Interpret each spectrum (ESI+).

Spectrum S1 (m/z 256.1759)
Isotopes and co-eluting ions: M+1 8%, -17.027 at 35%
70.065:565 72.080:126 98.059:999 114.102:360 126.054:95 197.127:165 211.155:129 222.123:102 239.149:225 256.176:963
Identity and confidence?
Ion C11H22N5O2+, likely [M+H]+ of C11H21N5O2; structure open. Likely class: Carboxylic acids and derivatives. tR 7.7 min. Energy setting: 35.
Chance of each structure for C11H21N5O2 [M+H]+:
  NC(N)=NCCCCNC(=O)C1CCCN1C=O, p=0.34
  other, p=0.66

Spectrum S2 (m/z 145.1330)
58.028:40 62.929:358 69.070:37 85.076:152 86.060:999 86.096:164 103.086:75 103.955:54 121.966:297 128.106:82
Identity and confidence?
Ion C7H17N2O+, likely [M+H]+ of C7H16N2O; structure open. tR 7.6 min. Energy setting: 35.

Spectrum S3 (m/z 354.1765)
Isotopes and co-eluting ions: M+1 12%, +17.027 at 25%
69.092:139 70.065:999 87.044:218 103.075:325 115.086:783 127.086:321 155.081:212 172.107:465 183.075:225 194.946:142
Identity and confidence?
Ion formula C15H24N5O5+; adduct and structure open. Another ion of the same compound would help confirm this. tR 7.6 min. Energy setting: 35.

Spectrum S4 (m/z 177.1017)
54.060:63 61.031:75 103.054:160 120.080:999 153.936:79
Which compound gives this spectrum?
Ion C10H13N2O+, likely [M+H]+ of C10H12N2O; structure open. tR 7.8 min. Energy setting: 35.

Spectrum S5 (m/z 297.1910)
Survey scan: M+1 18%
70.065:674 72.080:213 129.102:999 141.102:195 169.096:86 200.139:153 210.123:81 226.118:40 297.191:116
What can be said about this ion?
Ion C14H25N4O3+, likely [M+H]+ of C14H24N4O3; structure open. Likely class: Carboxylic acids and derivatives. tR 7.7 min. Energy setting: 35.

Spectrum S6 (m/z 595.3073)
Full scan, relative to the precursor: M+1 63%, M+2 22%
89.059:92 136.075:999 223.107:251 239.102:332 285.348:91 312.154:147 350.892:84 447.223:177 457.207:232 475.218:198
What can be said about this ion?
Ion C27H43N6O9+, likely [M+NH4]+ of C27H39N5O9; structure open. Likely class: Polypeptides. tR 7.7 min. Energy setting: 35.

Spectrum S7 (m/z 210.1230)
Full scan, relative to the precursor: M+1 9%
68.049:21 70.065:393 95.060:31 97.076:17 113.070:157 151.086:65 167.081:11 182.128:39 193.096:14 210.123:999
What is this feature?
Ion C10H16N3O2+, likely [M+H]+ of C10H15N3O2; structure open. tR 7.7 min. Energy setting: 35.

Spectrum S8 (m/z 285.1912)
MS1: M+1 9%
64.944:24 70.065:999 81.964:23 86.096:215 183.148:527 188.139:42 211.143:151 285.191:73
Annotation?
Level 2: Melanostatin | C13H24N4O3 | [M+H]+ | CC(C)CC(NC(=O)C1CCCN1)C(=O)NCC(N)=O Isomers are not excluded. Belongs to Organic acids and derivatives / Carboxylic acids and derivatives. tR 7.6 min. Energy setting: 35.

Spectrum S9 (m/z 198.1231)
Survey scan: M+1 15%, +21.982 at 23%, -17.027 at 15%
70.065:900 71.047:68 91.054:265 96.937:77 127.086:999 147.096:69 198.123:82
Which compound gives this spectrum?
Ion C9H16N3O2+, likely [M+H]+ of C9H15N3O2; structure open. tR 7.6 min. Energy setting: 35.

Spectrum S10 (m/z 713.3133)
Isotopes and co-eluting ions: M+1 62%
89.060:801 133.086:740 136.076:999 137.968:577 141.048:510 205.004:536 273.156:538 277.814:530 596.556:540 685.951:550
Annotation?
No confident match or formula. tR 7.6 min. Energy setting: 35.

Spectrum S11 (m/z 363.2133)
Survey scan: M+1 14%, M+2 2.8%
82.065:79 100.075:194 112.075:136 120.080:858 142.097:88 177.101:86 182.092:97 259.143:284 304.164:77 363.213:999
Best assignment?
Ion C17H27N6O3+, likely [M+H]+ of C17H26N6O3; structure open. tR 7.6 min. Energy setting: 35.
Chance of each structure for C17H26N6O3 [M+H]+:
  NC(=O)C(Cc1ccccc1)NC(=O)CNC(=O)CCCCN=C(N)N (in silico), p=0.20
  other, p=0.80

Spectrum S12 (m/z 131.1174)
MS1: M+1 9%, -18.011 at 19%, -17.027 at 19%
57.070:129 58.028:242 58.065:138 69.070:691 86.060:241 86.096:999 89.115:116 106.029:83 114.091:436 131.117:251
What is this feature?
Ion C6H15N2O+, likely [M+H]+ of C6H14N2O; structure open. Likely class: Carboxylic acids and derivatives. tR 7.8 min. Energy setting: 35.
Chance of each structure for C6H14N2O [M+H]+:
  N-(5-aminopentyl)formamide, NCCCCCNC=O, p=0.34
  other, p=0.66

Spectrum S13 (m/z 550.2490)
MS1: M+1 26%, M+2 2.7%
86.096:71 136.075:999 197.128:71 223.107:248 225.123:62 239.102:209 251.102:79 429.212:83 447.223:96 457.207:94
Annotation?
Ion C25H36N5O9+, likely [M+H]+ of C25H35N5O9; structure open. Likely class: Polypeptides. tR 7.7 min. Energy setting: 35.
Chance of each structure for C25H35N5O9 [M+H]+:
  CC(C)CC(NC(=O)C1CCC(=O)N1)C(=O)NC(CO)C(=O)NC(Cc1ccc(O)cc1)C(=O)NCC(=O)O (in silico), p=0.12
  CCC(C)C(NC(=O)C1CCC(=O)N1)C(=O)NC(CO)C(=O)NC(Cc1ccc(O)cc1)C(=O)NCC(=O)O (in silico), p=0.04
  other, p=0.84

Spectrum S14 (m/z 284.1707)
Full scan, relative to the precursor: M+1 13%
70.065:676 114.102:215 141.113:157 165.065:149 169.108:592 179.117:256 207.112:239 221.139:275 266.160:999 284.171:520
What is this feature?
Ion C12H22N5O3+, likely [M+H]+ of C12H21N5O3; structure open. Likely class: Carboxylic acids and derivatives. tR 7.7 min. Energy setting: 35.
Chance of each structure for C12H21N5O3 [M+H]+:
  NC(N)=NCCCC(C=O)NC(=O)C1CCCN1C=O, p=0.18
  other, p=0.82

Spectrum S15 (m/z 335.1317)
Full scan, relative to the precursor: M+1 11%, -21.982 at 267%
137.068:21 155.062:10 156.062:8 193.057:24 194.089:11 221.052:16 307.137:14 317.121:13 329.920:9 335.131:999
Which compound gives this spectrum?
Ion C13H20N4NaO5+, likely [M+Na]+ of C13H20N4O5; structure open. tR 7.7 min. Energy setting: 35.
Chance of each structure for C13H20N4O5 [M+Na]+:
  NC(=O)C1CCCN1C(=O)C(CO)NC(=O)C1CCC(=O)N1, p=0.24
  other, p=0.76

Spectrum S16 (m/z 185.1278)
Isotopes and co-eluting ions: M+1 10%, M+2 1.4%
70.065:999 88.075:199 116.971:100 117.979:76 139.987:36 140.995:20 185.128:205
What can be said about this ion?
Ion C9H17N2O2+, likely [M+H]+ of C9H16N2O2; structure open. Likely class: Carboxylic acids and derivatives. tR 7.7 min. Energy setting: 35.
Chance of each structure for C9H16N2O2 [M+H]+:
  morpholin-4-yl(pyrrolidin-2-yl)methanone, O=C(C1CCCN1)N1CCOCC1, p=0.28
  other, p=0.72

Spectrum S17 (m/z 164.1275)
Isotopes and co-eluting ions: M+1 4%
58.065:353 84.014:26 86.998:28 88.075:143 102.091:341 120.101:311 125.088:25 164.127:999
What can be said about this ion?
Ion formula C7H18NO3+; adduct and structure open. Likely class: Organonitrogen compounds. tR 7.6 min. Energy setting: 35.

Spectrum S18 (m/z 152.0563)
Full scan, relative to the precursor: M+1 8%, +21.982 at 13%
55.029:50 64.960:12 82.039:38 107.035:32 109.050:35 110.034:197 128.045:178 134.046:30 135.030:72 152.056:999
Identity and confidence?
Ion formula C5H6N5O+; adduct and structure open. Likely class: Imidazopyrimidines. tR 7.7 min. Energy setting: 35.

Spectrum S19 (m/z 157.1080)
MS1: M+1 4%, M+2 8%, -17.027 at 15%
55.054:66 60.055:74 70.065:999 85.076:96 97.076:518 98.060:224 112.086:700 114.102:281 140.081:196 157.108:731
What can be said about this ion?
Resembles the [M+H]+ spectrum of Arginine (N=C(N)NCCCC(N)C(=O)O, m/z 175.1190); the precursor differs by -H2O. That gives C6H13N4O+. The scaffold is a hypothesis. tR 7.6 min. Energy setting: 35.

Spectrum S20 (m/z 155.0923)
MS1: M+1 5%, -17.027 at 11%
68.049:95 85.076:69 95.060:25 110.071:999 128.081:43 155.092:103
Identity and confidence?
Ion formula C6H11N4O+; adduct and structure open. tR 7.7 min. Energy setting: 35.

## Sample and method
Sample origin: Homo sapiens
Acquired on: Obitrap ID-X Tribrid
Study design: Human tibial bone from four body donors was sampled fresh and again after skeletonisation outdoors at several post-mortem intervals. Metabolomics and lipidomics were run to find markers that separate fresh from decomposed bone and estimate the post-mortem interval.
Time: 834 days post-mortem
Clinical group: deceased body donor
Decomposition stage: Skeletonised
Material: tibial bone
Method: HILIC, positive ESI, metabolomics
Dataset: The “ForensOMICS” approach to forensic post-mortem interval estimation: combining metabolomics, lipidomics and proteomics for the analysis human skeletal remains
